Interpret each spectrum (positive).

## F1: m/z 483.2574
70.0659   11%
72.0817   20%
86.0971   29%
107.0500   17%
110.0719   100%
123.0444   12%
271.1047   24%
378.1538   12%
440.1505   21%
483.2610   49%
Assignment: Main product ions: 271.1047 C10H15N4O5+, 110.0719 C5H8N3+, 86.0971 C5H12N+, 72.0817 C4H10N+. Ion C21H35N6O7+, likely [M+H]+ of C21H34N6O7; structure open. Likely class: Polypeptides. RT = 102 s

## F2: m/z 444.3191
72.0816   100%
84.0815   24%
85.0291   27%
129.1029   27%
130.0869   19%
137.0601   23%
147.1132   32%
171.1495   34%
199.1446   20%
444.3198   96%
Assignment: Fragments: 171.1495 C9H19N2O+, 147.1132 C6H15N2O2+, 72.0816 C4H10N+. Ion C21H42N5O5+, likely [M+H]+ of C21H41N5O5; structure open. RT = 133 s.
Candidates for C21H41N5O5 [M+H]+, with the chance of each: CC(C)C(N)C(=O)NC(C(=O)NC(C(=O)NC(CCCCN)C(=O)O)C(C)C)C(C)C (in silico), p=10% | none of these, p=90%

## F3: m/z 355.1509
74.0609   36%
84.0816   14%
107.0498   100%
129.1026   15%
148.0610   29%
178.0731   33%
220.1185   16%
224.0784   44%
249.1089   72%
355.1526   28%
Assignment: Fragments: 249.1089 C9H17N2O6+, 224.0784 C7H14NO7+, 107.0498 C7H7O+, 74.0609 C3H8NO+. Ion C16H23N2O7+, likely [M+H]+ of C16H22N2O7; structure open. RT = 110 s

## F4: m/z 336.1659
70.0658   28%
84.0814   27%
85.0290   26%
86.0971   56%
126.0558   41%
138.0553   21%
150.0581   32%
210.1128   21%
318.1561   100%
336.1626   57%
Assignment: Unknown. RT = 117 s

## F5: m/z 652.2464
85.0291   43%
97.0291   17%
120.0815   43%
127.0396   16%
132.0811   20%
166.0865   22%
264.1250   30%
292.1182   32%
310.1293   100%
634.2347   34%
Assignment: Fragments: 310.1293 C15H20NO6+, 264.1250 C14H18NO4+, 166.0865 C9H12NO2+, 132.0811 C9H10N+, 120.0815 C8H10N+, 85.0291 C4H5O2+. Ion C27H42NO17+, likely [M+H]+ of C27H41NO17; structure open. RT = 114 s

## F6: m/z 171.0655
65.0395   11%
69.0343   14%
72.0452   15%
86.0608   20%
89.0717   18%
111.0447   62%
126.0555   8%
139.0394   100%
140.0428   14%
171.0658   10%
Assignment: Fragment formulas: 139.0394 C7H7O3+, 111.0447 C6H7O2+. Ion C8H11O4+, likely [M+H]+ of C8H10O4; structure open. RT = 121 s

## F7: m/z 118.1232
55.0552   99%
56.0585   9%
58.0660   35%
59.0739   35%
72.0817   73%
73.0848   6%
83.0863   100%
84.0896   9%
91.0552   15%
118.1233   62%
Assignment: Fragments: 83.0863 C6H11+, 55.0552 C4H7+. Ion C6H16NO+, likely [M+H]+ of C6H15NO; structure open. RT = 110 s.
Candidates for C6H15NO [M+H]+, with the chance of each: 6-Amino-1-hexanol, NCCCCCCO, p=10% | none of these, p=90%

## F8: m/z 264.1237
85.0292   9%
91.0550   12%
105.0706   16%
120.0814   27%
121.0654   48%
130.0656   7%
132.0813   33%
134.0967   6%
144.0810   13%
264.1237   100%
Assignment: Fragments: 132.0813 C9H10N+, 121.0654 C8H9O+, 120.0814 C8H10N+, 105.0706 C8H9+. The ion is C14H18NO4+. RT = 128 s

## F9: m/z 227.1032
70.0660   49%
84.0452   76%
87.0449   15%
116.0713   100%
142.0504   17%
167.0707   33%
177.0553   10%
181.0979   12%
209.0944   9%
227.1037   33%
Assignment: Diagnostic: 70.0660 pyrrolinium (proline/pyrrolidine immonium). Tentative: PyroGlu-Pro (C10H14N2O4, [M+H]+), O=C1CCC(C(=O)N2CCCC2C(=O)O)N1, or a close isomer. RT = 142 s

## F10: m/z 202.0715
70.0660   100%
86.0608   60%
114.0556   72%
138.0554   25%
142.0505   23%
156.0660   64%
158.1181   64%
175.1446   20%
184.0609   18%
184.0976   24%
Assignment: Fragment formulas: 156.0660 C7H10NO3+, 114.0556 C5H8NO2+, 70.0660 C4H8N+. Ion C8H12NO5+, likely [M+H]+ of C8H11NO5; structure open. RT = 119 s.
Candidates for C8H11NO5 [M+H]+, with the chance of each: 1-(2-carboxyacetyl)pyrrolidine-2-carboxylic acid, O=C(O)CC(=O)N1CCCC1C(=O)O, p=29% | none of these, p=71%

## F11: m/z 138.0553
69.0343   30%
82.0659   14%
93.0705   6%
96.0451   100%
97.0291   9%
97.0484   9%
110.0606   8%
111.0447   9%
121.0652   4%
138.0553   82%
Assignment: Peaks explained: 96.0451 C5H6NO+, 69.0343 C4H5O+. The ion is C7H8NO2+. RT = 123 s

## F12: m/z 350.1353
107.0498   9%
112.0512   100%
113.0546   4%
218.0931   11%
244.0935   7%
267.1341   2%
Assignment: Fragments: 218.0931 C11H12N3O2+, 112.0512 C4H6N3O+, 107.0498 C7H7O+. Ion C16H20N3O6+, likely [M+H]+ of C16H19N3O6; structure open. Likely class: Pyrimidine nucleosides. RT = 131 s.
Candidates for C16H19N3O6 [M+H]+, with the chance of each: O=c1nc(NCc2ccccc2O)ccn1C1OC(CO)C(O)C1O (in silico), p=18% | none of these, p=82%

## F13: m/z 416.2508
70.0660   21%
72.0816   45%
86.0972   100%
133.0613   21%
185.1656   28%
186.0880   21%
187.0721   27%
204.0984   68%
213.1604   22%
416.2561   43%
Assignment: Assigned ions: 204.0984 C7H14N3O4+, 185.1656 C10H21N2O+, 86.0972 C5H12N+, 72.0816 C4H10N+. Ion C18H34N5O6+, likely [M+H]+ of C18H33N5O6; structure open. RT = 123 s

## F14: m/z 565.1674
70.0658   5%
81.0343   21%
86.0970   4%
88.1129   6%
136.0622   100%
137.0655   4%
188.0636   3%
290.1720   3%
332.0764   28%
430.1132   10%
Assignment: Peaks explained: 136.0622 C5H6N5+, 88.1129 C5H14N+, 81.0343 C5H5O+. Ion C20H26N10O8P+, likely [M+H]+ of C20H25N10O8P; structure open. RT = 126 s.
Candidates for C20H25N10O8P [M+H]+, with the chance of each: dApdA, Nc1ncnc2c1ncn2C1CC(O)C(COP(=O)(O)OC2CC(n3cnc4c(N)ncnc43)OC2CO)O1, p=26% | Nc1ncnc2c1ncn2C1CC(O)C(COP(=O)(O)OCC2OC(n3cnc4c(N)ncnc43)CC2O)O1, p=19% | none of these, p=55%

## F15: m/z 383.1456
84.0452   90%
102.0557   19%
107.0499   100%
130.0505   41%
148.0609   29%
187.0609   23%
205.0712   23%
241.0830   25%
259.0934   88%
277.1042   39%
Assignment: Fragments: 259.0934 C10H15N2O6+, 130.0505 C5H8NO3+, 107.0499 C7H7O+, 84.0452 C4H6NO+. Ion C17H23N2O8+, likely [M+H]+ of C17H22N2O8; structure open. RT = 143 s

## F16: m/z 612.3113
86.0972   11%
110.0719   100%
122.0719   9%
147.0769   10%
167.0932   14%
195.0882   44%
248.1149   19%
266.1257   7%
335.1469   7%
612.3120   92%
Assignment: Assigned ions: 110.0719 C5H8N3+, 86.0972 C5H12N+. Ion C25H42N9O9+, likely [M+H]+ of C25H41N9O9; structure open. RT = 133 s

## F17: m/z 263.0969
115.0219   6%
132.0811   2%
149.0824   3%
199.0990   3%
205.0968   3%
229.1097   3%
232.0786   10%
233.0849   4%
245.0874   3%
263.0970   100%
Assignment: Main product ions: 229.1097 C12H13N4O+, 115.0219 C5H7OS+. [M+H]+ of C12H14N4OS: Thiochrome, CC1=C(CCO)SC2=Nc3nc(C)ncc3CN21. RT = 142 s.
Candidates for C12H14N4OS [M+H]+, with the chance of each: Thiochrome, CC1=C(CCO)SC2=Nc3nc(C)ncc3CN21, p=90% | none of these, p=10%

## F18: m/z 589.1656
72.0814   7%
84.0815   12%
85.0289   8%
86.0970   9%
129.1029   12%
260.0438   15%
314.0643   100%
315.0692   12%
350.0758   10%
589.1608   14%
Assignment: The ion is C22H34KN2O14+. Another ion of the same compound would help confirm this. RT = 123 s

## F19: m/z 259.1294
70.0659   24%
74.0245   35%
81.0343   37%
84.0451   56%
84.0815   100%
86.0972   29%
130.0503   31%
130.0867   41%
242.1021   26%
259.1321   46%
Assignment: Fragment formulas: 130.0867 C6H12NO2+, 130.0503 C5H8NO3+, 84.0815 C5H10N+, 84.0451 C4H6NO+, 81.0343 C5H5O+, 74.0245 C2H4NO2+. Ion C11H19N2O5+, likely [M+H]+ of C11H18N2O5; structure open. RT = 104 s

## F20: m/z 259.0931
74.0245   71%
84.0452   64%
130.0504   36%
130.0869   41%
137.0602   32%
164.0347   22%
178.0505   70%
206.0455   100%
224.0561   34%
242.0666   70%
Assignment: Peaks explained: 206.0455 C10H8NO4+, 178.0505 C9H8NO3+, 74.0245 C2H4NO2+. The ion is C10H15N2O6+. RT = 118 s

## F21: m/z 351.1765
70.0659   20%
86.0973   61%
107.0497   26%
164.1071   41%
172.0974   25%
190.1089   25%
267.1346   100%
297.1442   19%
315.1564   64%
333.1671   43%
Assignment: Fragment formulas: 315.1564 C14H23N2O6+, 267.1346 C13H19N2O4+. Ion C14H27N2O8+, likely [M+H]+ of C14H26N2O8; structure open. RT = 125 s.
Candidates for C14H26N2O8 [M+H]+, with the chance of each: CC(C)CC(NCC(=O)C(O)C(O)C(O)CO)C(=O)NCC(=O)O (in silico), p=10% | CC(C)CC(NC(C=O)C(O)C(O)C(O)CO)C(=O)NCC(=O)O (in silico), p=3% | none of these, p=87%

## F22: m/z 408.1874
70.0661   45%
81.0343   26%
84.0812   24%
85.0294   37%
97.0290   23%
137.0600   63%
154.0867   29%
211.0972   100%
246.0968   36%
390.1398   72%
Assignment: The ion is C17H30NO10+. RT = 105 s

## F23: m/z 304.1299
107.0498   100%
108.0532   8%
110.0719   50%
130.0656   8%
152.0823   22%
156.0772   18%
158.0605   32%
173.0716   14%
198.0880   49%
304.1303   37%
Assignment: Peaks explained: 110.0719 C5H8N3+, 107.0498 C7H7O+. Ion C15H18N3O4+, likely [M+H]+ of C15H17N3O4; structure open. RT = 127 s

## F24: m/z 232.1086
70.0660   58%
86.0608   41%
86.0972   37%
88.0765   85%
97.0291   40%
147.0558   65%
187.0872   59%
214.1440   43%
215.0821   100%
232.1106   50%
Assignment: Fragment formulas: 215.0821 C12H11N2O2+, 187.0872 C11H11N2O+, 147.0558 C8H7N2O+, 88.0765 C4H10NO+. The ion is C12H14N3O2+. RT = 111 s

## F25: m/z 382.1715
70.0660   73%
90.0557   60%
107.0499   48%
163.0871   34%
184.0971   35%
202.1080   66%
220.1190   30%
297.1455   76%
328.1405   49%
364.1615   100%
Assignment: Fragment formulas: 364.1615 C15H26NO9+, 70.0660 C4H8N+. Ion C15H28NO10+, likely [M+H]+ of C15H27NO10; structure open. RT = 116 s

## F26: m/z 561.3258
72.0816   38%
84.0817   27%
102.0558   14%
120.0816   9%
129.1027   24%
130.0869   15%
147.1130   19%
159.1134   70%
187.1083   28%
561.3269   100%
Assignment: Main product ions: 187.1083 C8H15N2O3+, 159.1134 C7H15N2O2+, 147.1130 C6H15N2O2+, 129.1027 C6H13N2O+, 84.0817 C5H10N+, 72.0816 C4H10N+. Ion C24H45N6O9+, likely [M+H]+ of C24H44N6O9; structure open. RT = 140 s.
Candidates for C24H44N6O9 [M+H]+, with the chance of each: CC(C)C(NC(=O)C(N)CO)C(=O)NC(CCC(=O)O)C(=O)NC(C(=O)NC(CCCCN)C(=O)O)C(C)C (in silico), p=11% | none of these, p=89%

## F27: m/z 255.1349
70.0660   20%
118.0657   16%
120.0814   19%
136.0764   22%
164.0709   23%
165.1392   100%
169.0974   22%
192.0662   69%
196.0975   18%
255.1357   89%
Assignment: Main product ions: 192.0662 C10H10NO3+, 165.1392 C10H17N2+, 164.0709 C9H10NO2+. The ion is C12H19N2O4+. RT = 141 s

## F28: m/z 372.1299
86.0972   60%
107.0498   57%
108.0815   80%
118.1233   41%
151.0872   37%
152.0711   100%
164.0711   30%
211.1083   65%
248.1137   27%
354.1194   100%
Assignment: Peaks explained: 354.1194 C16H20NO8+, 152.0711 C8H10NO2+, 108.0815 C7H10N+, 86.0972 C5H12N+. Ion C16H22NO9+, likely [M+H]+ of C16H21NO9; structure open. RT = 109 s

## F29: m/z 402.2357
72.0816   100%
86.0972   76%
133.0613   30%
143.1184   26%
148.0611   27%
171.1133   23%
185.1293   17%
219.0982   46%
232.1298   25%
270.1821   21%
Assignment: Ion C17H32N5O6+, likely [M+H]+ of C17H31N5O6; structure open. RT = 138 s

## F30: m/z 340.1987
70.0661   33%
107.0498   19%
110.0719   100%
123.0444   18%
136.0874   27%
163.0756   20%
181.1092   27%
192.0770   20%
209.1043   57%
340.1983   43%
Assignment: Ion C15H26N5O4+, likely [M+H]+ of C15H25N5O4; structure open. RT = 138 s

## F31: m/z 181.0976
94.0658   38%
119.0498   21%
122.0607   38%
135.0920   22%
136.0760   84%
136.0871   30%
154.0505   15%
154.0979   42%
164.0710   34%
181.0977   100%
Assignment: Fragments: 164.0710 C9H10NO2+, 136.0760 C8H10NO+, 122.0607 C7H8NO+, 94.0658 C6H8N+. The ion is C9H13N2O2+. RT = 116 s

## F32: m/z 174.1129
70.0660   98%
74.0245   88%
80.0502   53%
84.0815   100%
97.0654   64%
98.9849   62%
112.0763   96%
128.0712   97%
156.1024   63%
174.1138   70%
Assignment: Unknown. RT = 102 s

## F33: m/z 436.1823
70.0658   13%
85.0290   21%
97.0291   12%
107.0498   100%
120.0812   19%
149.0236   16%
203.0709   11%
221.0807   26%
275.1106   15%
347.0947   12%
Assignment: Ion C18H30NO11+, likely [M+NH4]+ of C18H26O11; structure open. RT = 135 s

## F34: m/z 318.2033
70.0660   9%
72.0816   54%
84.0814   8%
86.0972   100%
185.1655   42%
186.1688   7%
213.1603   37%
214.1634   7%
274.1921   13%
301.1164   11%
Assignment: Peaks explained: 213.1603 C11H21N2O2+, 185.1655 C10H21N2O+, 86.0972 C5H12N+, 84.0814 C5H10N+, 72.0816 C4H10N+, 70.0660 C4H8N+. Ion C14H28N3O5+, likely [M+H]+ of C14H27N3O5; structure open. RT = 134 s.
Candidates for C14H27N3O5 [M+H]+, with the chance of each: Val-Ile-Ser, CCC(C)C(NC(=O)C(N)C(C)C)C(=O)NC(CO)C(=O)O, p=13% | Val-Leu-Ser, CC(C)CC(NC(=O)C(N)C(C)C)C(=O)NC(CO)C(=O)O, p=6% | Ile-Val-Ser, CCC(C)C(N)C(=O)NC(C(=O)NC(CO)C(=O)O)C(C)C, p=6% | Leu-Val-Ser, CC(C)CC(N)C(=O)NC(C(=O)NC(CO)C(=O)O)C(C)C, p=3% | none of these, p=72%

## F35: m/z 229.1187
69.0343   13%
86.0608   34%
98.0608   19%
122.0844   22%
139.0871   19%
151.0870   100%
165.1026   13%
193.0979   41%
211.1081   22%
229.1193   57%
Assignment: Fragments: 211.1081 C10H15N2O3+, 193.0979 C10H13N2O2+, 151.0870 C8H11N2O+, 139.0871 C7H11N2O+, 98.0608 C5H8NO+, 86.0608 C4H8NO+. Ion C10H17N2O4+, likely [M+H]+ of C10H16N2O4; structure open. Likely class: Diazines. RT = 108 s

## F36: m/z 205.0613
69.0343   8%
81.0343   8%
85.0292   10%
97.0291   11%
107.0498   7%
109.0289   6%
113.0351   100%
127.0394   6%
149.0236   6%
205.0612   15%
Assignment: Peaks explained: 113.0351 C4H5N2O2+, 97.0291 C5H5O2+, 85.0292 C4H5O2+. Ion C10H9N2O3+, likely [M+H]+ of C10H8N2O3; structure open. RT = 106 s

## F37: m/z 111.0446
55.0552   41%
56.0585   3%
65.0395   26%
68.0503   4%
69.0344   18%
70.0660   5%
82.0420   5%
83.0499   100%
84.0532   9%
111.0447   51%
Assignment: Fragment formulas: 83.0499 C5H7O+, 69.0344 C4H5O+, 65.0395 C5H5+, 55.0552 C4H7+. Ion C6H7O2+, likely [M+H]+ of C6H6O2; structure open. RT = 118 s.
Candidates for C6H6O2 [M+H]+, with the chance of each: 2-Furanacetaldehyde, O=CCc1ccco1, p=12% | Hydroquinone, Oc1ccc(O)cc1, p=5% | Resorcinol, Oc1cccc(O)c1, p=4% | 2-(furan-3-yl)acetaldehyde, O=CCc1ccoc1, p=3% | none of these, p=76%

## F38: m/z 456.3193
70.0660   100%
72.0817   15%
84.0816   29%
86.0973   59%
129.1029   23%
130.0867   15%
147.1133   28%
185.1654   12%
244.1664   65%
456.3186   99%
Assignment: Peaks explained: 244.1664 C11H22N3O3+, 70.0660 C4H8N+. The ion is C22H42N5O5+. RT = 143 s

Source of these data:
Source: Cyrtopodium glutiniferum
Acquired on: Q Exactive Plus
Preparation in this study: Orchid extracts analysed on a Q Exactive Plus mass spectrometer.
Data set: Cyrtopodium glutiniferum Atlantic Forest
